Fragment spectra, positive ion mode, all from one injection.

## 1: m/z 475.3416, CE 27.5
67.0550, 7% C5H7+
81.0706, 11% C6H9+
95.0860, 8% C7H11+
109.1015, 8% C8H13+
119.0855, 5% C9H11+
137.0962, 12% C9H13O+
165.0911, 100% C10H13O2+
205.1223, 8% C13H17O2+
Result: Ion formula C29H47O5+; adduct and structure open. Class: Prenol lipids. Estimated probability 0.99.

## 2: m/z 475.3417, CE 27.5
67.0550, 6% C5H7+
81.0705, 6% C6H9+
95.0860, 6% C7H11+
109.1015, 6% C8H13+
137.0960, 12% C9H13O+
165.0910, 100% C10H13O2+
205.1221, 6% C13H17O2+
Result: Ion formula C29H47O5+; adduct and structure open. Class: Prenol lipids. Estimated probability 0.99.

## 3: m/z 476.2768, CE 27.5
55.0551, 7% C4H7+
57.0343, 7% C3H5O+
67.0550, 29% C5H7+
69.0706, 7% C5H9+
79.0548, 16% C6H7+
81.0705, 25% C6H9+
91.0547, 8% C7H7+
93.0703, 17% C7H9+
95.0860, 20% C7H11+
105.0702, 5% C8H9+
107.0858, 7% C8H11+
109.1014, 7% C8H13+
121.1013, 5% C9H13+
335.2576, 100% C21H35O3+
Result: lysophosphatidylethanolamine; LPE 18:3; C23H42NO7P; [M+H]+.

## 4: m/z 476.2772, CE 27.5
55.0551, 8% C4H7+
62.0609, 37% C2H8NO+
67.0550, 28% C5H7+
69.0707, 8% C5H9+
79.0549, 15% C6H7+
81.0705, 23% C6H9+
91.0548, 9% C7H7+
93.0704, 19% C7H9+
95.0860, 23% C7H11+
98.9846, 10% H4O4P+
107.0859, 9% C8H11+
121.1014, 8% C9H13+
304.2644, 8% C20H34NO+
335.2579, 100% C21H35O3+
Result: LPE 18:3, C23H42NO7P, [M+H]+; lysophosphatidylethanolamine by its class-specific fragments.

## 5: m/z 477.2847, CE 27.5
55.0551, 63% C4H7+
67.0550, 50% C5H7+
79.0549, 61% C6H7+
81.0705, 49% C6H9+
91.0548, 34% C7H7+
93.0705, 32% C7H9+
97.1016, 60% C7H13+
107.0495, 43% C7H7O+
107.0860, 35% C8H11+
125.0962, 43% C8H13O+
367.2266, 57% C24H31O3+
385.2374, 100% C24H33O4+ (C3H8O3 lost)
459.2741, 60% C27H39O6+ (H2O lost)
477.2867, 44% C27H41O7+ (precursor)
Result: Ion formula C27H41O7+; adduct and structure open. Estimated probability 0.95.

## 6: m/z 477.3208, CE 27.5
55.0551, 5% C4H7+
67.0549, 9% C5H7+
79.0549, 6% C6H7+
81.0705, 11% C6H9+
93.0704, 6% C7H9+
95.0860, 14% C7H11+
109.1015, 9% C8H13+
123.0805, 11% C8H11O+
123.1170, 5% C9H15+
151.0753, 100% C9H11O2+
165.0910, 8% C10H13O2+
191.1065, 9% C12H15O2+
205.1223, 5% C13H17O2+
413.3044, 5% C27H41O3+ (CH2O2 + H2O lost)
Result: Ion formula C28H45O6+; adduct and structure open. Class: Prenol lipids. Estimated probability 1.00.

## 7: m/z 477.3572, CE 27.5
55.0550, 75% C4H7+
67.0550, 84% C5H7+
69.0706, 30% C5H9+
79.0549, 73% C6H7+
81.0704, 76% C6H9+
83.0861, 28% C6H11+
91.0547, 33% C7H7+
93.0703, 55% C7H9+
95.0859, 90% C7H11+
97.1016, 44% C7H13+
107.0858, 42% C8H11+
109.1015, 27% C8H13+
125.0962, 45% C8H13O+
477.3577, 100% C29H49O5+ (precursor)
Result: Ion formula C29H49O5+; adduct and structure open. Estimated probability 0.99.

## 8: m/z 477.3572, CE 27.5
55.0551, 100% C4H7+
67.0550, 94% C5H7+
79.0549, 80% C6H7+
81.0705, 83% C6H9+
83.0862, 27% C6H11+
91.0548, 32% C7H7+
93.0703, 64% C7H9+
95.0860, 73% C7H11+
97.1016, 40% C7H13+
105.0702, 31% C8H9+
107.0858, 44% C8H11+
109.1014, 28% C8H13+
125.0963, 39% C8H13O+
477.3583, 83% C29H49O5+ (precursor)
Result: Ion formula C29H49O5+; adduct and structure open. Estimated probability 0.99.

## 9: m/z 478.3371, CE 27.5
69.0706, 14% C5H9+
81.0705, 13% C6H9+
83.0860, 10% C6H11+
93.0703, 9% C7H9+
95.0860, 33% C7H11+
107.0859, 9% C8H11+
109.1015, 8% C8H13+
113.0963, 14% C7H13O+
121.1013, 6% C9H13+
137.0958, 6% C9H13O+
149.1324, 9% C11H17+
245.2261, 13% C18H29+
263.2364, 8%
281.2472, 100% C18H33O2+
Result: Ion C24H48NO8+, likely [M+NH4]+ of C24H44O8; structure open. Estimated probability 0.98.

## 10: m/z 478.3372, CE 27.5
67.0550, 10% C5H7+
69.0706, 16% C5H9+
81.0705, 21% C6H9+
83.0862, 14% C6H11+
93.0704, 13% C7H9+
95.0860, 45% C7H11+
107.0859, 15% C8H11+
109.1016, 14% C8H13+
113.0965, 15% C7H13O+
121.1013, 8% C9H13+
149.1323, 11% C11H17+
245.2264, 17% C18H29+
263.2364, 14%
281.2473, 100% C18H33O2+
Result: Ion C24H48NO8+, likely [M+NH4]+ of C24H44O8; structure open. Estimated probability 0.98.

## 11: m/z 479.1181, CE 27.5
61.0292, 5%
85.0290, 4% C4H5O2+
153.0181, 7% C7H5O4+
274.0469, 5%
285.0393, 4% C15H9O6+
301.0338, 4%
302.0417, 24% C15H10O7+•
317.0652, 100% C16H13O7+
Result: [M+H]+ of Isorhamnetin-3-O-glucoside (C22H22O12); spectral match. COc1cc(-c2oc3cc(O)cc(O)c3c(=O)c2OC2OC(CO)C(O)C(O)C2O)ccc1O The spectrum does not separate it from COc1c(-c2ccc(O)c(OC3OC(CO)C(O)C(O)C3O)c2)oc2cc(O)cc(O)c2c1=O. (Phenylpropanoids and polyketides > Flavonoids).

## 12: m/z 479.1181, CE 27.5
85.0290, 4% C4H5O2+
274.0468, 6%
301.0340, 15% C15H9O7+
302.0418, 62% C15H10O7+•
317.0652, 100% C16H13O7+
479.1181, 22% C22H23O12+ (precursor)
Result: Ion formula C22H23O12+; adduct and structure open. Class: Flavonoids. Estimated probability 1.00.

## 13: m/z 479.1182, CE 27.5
61.0292, 5%
85.0290, 4% C4H5O2+
153.0181, 6% C7H5O4+
274.0472, 5%
302.0419, 20% C15H10O7+•
317.0653, 100% C16H13O7+
Result: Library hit: Isorhamnetin-3-O-glucoside; C22H22O12; [M+H]+; COc1cc(-c2oc3cc(O)cc(O)c3c(=O)c2OC2OC(CO)C(O)C(O)C2O)ccc1O. Stereochemistry is not determined. (Phenylpropanoids and polyketides / Flavonoids).

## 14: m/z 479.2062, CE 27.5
79.0549, 8% C6H7+
91.0547, 21% C7H7+
119.0494, 10% C8H7O+
122.0363, 8%
137.0596, 100% C8H9O2+
151.0753, 63% C9H11O2+
161.0596, 24% C10H9O2+
189.0910, 13% C12H13O2+
195.1013, 34% C11H15O3+
237.0904, 8% C16H13O2+
265.0855, 17% C17H13O3+
285.1124, 11% C17H17O4+
297.1120, 17% C18H17O4+
311.1278, 13% C19H19O4+
Result: Tentative composition C28H31O7+. Estimated probability 0.81.

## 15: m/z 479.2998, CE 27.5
67.0550, 100% C5H7+
69.0342, 54% C4H5O+
79.0549, 67% C6H7+
81.0705, 94% C6H9+
91.0548, 67% C7H7+
93.0704, 74% C7H9+
95.0860, 61% C7H11+
105.0703, 67% C8H9+
107.0859, 51% C8H11+
119.0857, 42% C9H11+
121.1012, 41% C9H13+
131.0857, 41% C10H11+
461.2894, 54% C27H41O6+ (H2O lost)
479.3004, 58% C27H43O7+ (precursor)
Result: Ion formula C27H43O7+; adduct and structure open. Estimated probability 0.93.

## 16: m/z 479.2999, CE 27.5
67.0550, 100% C5H7+
69.0344, 43% C4H5O+
79.0548, 65% C6H7+
81.0341, 42% C5H5O+
81.0705, 99% C6H9+
91.0549, 77% C7H7+
93.0703, 70% C7H9+
95.0860, 68% C7H11+
105.0703, 61% C8H9+
107.0857, 44% C8H11+
119.0859, 52% C9H11+
131.0856, 44% C10H11+
461.2895, 52% C27H41O6+ (H2O lost)
479.3032, 49% C27H43O7+ (precursor)
Result: Ion formula C27H43O7+; adduct and structure open. Estimated probability 0.93.

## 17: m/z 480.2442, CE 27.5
67.0552, 4% C5H7+
79.0549, 8% C6H7+
81.0705, 6% C6H9+
91.0548, 4% C7H7+
93.0704, 12% C7H9+
95.0861, 12% C7H11+
107.0860, 10% C8H11+
121.1013, 7% C9H13+
135.1169, 22% C10H15+
145.1011, 12% C11H13+
163.1118, 32% C11H15O+
181.1224, 6% C11H17O2+
227.1277, 52% C12H19O4+
283.1539, 100% C15H23O5+
Result: Ion C21H38NO11+, likely [M+NH4]+ of C21H34O11; structure open. Estimated probability 0.98.

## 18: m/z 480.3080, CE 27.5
55.0551, 12% C4H7+
62.0609, 24% C2H8NO+
67.0549, 7% C5H7+
69.0706, 16% C5H9+
69.9416, 10%
81.0706, 10% C6H9+
83.0861, 11% C6H11+
93.0704, 5% C7H9+
95.0859, 11% C7H11+
97.1017, 6% C7H13+
98.9845, 7% H4O4P+
155.0106, 6% C3H8O5P+
308.2946, 31% C20H38NO+
339.2890, 100% C21H39O3+
Result: [M+H]+ of LPE 18:1, C23H46NO7P (rule-based lipid annotation).

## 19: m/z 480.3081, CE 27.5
55.0551, 14% C4H7+
57.0343, 8% C3H5O+
57.0708, 6% C4H9+
67.0550, 10% C5H7+
69.0706, 18% C5H9+
79.0549, 5% C6H7+
81.0705, 11% C6H9+
83.0861, 12% C6H11+
93.0703, 6% C7H9+
95.0860, 11% C7H11+
97.1015, 7% C7H13+
109.1016, 5% C8H13+
121.1012, 5% C9H13+
339.2891, 100% C21H39O3+
Result: Lipid: LPE 18:1 (C23H46NO7P, [M+H]+).

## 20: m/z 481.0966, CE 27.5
73.0290, 5% C3H5O2+
153.0181, 17% C7H5O4+
260.0310, 4%
288.0259, 5%
303.0499, 5% C15H11O7+
317.0280, 5%
319.0445, 23% C15H11O8+
331.0448, 5%
334.0313, 32% C15H10O9+•
349.0549, 100% C16H13O9+
481.0979, 28% C21H21O13+ (precursor)
Result: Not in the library, but it fragments like Qercetin3'-glucoside (O=c1c(O)c(-c2ccc(O)c(OC3OC(CO)C(O)C(O)C3O)c2)oc2cc(O)cc(O)c12) offset by +15.9949 = +O. 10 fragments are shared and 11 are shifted. Formula C21H20O13, [M+H]+. Probably an extra oxygen (hydroxylated or oxidized form); the site is not known. The formula is firmer than the structure.

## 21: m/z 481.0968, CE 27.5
137.0233, 6% C7H5O3+
153.0180, 8% C7H5O4+
245.0444, 5% C13H9O5+
273.0390, 7% C14H9O6+
301.0333, 6% C15H9O7+
319.0443, 100% C15H11O8+
Result: [M+H]+ of Myricetin-3-O-galactoside (C21H20O13); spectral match. O=c1c(OC2OC(CO)C(O)C(O)C2O)c(-c2cc(O)c(O)c(O)c2)oc2cc(O)cc(O)c12 No standard was run, so an isomer is possible. Class: Flavonoids.

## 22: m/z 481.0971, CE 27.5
61.0292, 7% C2H5O2+
85.0289, 6% C4H5O2+
153.0181, 14% C7H5O4+
165.0185, 4% C8H5O4+
217.0494, 5% C12H9O4+
245.0445, 7% C13H9O5+
273.0395, 5% C14H9O6+
319.0445, 100% C15H11O8+
Result: Neutral formula C21H20O13 ([M+H]+); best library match Myricetin-3-O-galactoside, SMILES O=c1c(OC2OC(CO)C(O)C(O)C2O)c(-c2cc(O)c(O)c(O)c2)oc2cc(O)cc(O)c12. No standard was run, so an isomer is possible. Belongs to Flavonoids.

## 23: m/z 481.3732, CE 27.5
57.0707, 45% C4H9+
71.0863, 26% C5H11+
73.0654, 7% C4H9O+
85.1016, 22% C6H13+
89.0602, 100% C4H9O2+
107.0705, 5% C4H11O3+
117.0910, 5% C6H13O2+
133.0859, 38% C6H13O3+
177.1117, 9% C8H17O4+
Result: Ion formula C25H53O8+; adduct and structure open. Class: Organooxygen compounds. Estimated probability 0.98.

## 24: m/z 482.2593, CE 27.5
67.0548, 15% C5H7+
79.0548, 14% C6H7+
81.0341, 46% C5H5O+
81.0705, 15% C6H9+
83.0497, 14% C5H7O+
83.0861, 18% C6H11+
85.0290, 31% C4H5O2+
91.0545, 14% C7H7+
95.0495, 21% C6H7O+
175.1119, 15% C12H15O+
193.1222, 46% C12H17O2+
211.1326, 47% C12H19O3+
267.1583, 17%
285.1693, 100% C15H25O5+
Result: Ion C21H40NO11+, likely [M+NH4]+ of C21H36O11; structure open. Estimated probability 0.96.

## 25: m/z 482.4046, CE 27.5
57.0707, 67% C4H9+
69.0706, 10% C5H9+
71.0863, 60% C5H11+
73.0654, 4% C4H9O+
85.1017, 37% C6H13+
89.0602, 100%
99.1172, 8% C7H15+
107.0705, 5% C4H11O3+
113.1331, 8% C8H17+
133.0859, 63%
177.1119, 27%
195.1226, 5% C8H19O5+
283.1750, 33% C12H27O7+
465.3792, 27% C25H53O7+ (NH3 lost)
Result: Ion C25H56NO7+, likely [M+NH4]+ of C25H52O7; structure open. Class: Organooxygen compounds. Estimated probability 0.92.
Candidates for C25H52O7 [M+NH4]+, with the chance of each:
  CCCCCCCCCCCCCOCCOCCOCCOCCOCCOCCO, p=0.30
  CC(C)CCCCCCCCCCOCCOCCOCCOCCOCCOCCO, p=0.10
  not listed, p=0.60

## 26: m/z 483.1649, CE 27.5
79.0185, 5% C5H3O+
137.0596, 6% C8H9O2+
143.0339, 8% C6H7O4+
153.0181, 100% C7H5O4+
Result: Tentative composition C26H27O9+. Estimated probability 0.84.

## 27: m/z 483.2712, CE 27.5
55.0551, 18% C4H7+
57.0343, 6% C3H5O+
57.0707, 8% C4H9+
67.0549, 9% C5H7+
69.0706, 24% C5H9+
71.0862, 5% C5H11+
81.0704, 8% C6H9+
83.0862, 23% C6H11+
93.0703, 4% C7H9+
95.0859, 5% C7H11+
97.1016, 11% C7H13+
98.9846, 13% H4O4P+
155.0101, 9% C3H8O5P+
311.2580, 100% C19H35O3+
Result: Ion C22H44O9P+, likely [M+H]+ of C22H43O9P; structure open. Class: Glycerophospholipids. Estimated probability 0.98.

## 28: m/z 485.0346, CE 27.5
55.0182, 19% C3H3O+
83.0133, 19% C4H3O2+
139.0024, 17%
153.0181, 9% C7H5O4+
185.0080, 16% C7H5O6+
287.0181, 21%
302.0053, 22%
305.0073, 9%
323.0183, 10%
379.0077, 13%
407.0029, 28%
434.9976, 12%
453.0083, 79%
485.0347, 100% C22H13O13+ (precursor)
Result: Ion formula C22H13O13+; adduct and structure open. Class: Tannins. Estimated probability 0.99.

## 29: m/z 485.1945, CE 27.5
86.0968, 5% C5H12N+
91.0547, 21% C7H7+
119.0493, 32% C8H7O+
147.0439, 31% C9H7O2+
149.0743, 6% C5H13N2OS+
175.0388, 52% C10H7O3+
177.0548, 5% C10H9O3+
184.0732, 18% C9H12O4+•
185.0769, 5%
207.0650, 100% C11H11O4+
261.1263, 10% C11H21N2O3S+
278.1024, 5% C14H16NO5+
355.1314, 6% C16H23N2O5S+
467.1836, 9% C22H31N2O7S+ (H2O lost)
Result: Ion C22H33N2O8S+, likely [M+H]+ of C22H32N2O8S; structure open. Class: Cinnamic acids and derivatives. Estimated probability 0.97.
Candidates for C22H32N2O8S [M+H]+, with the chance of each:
  COc1cc(C=CC(=O)SCCNC(=O)CCNC(=O)C(O)C(C)(C)CO)cc(OC)c1O (in silico), p=0.21
  not listed, p=0.79

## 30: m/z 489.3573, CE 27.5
55.0551, 17% C4H7+
67.0550, 69% C5H7+
79.0548, 30% C6H7+
81.0705, 34% C6H9+
91.0548, 22% C7H7+
93.0704, 32% C7H9+
95.0860, 24% C7H11+
105.0703, 22% C8H9+
107.0859, 19% C8H11+
109.1014, 42% C8H13+
119.0857, 24% C9H11+
131.0856, 16% C10H11+
133.1013, 15% C10H13+
489.3581, 100% C30H49O5+ (precursor)
Result: Ion formula C30H49O5+; adduct and structure open. Estimated probability 1.00.
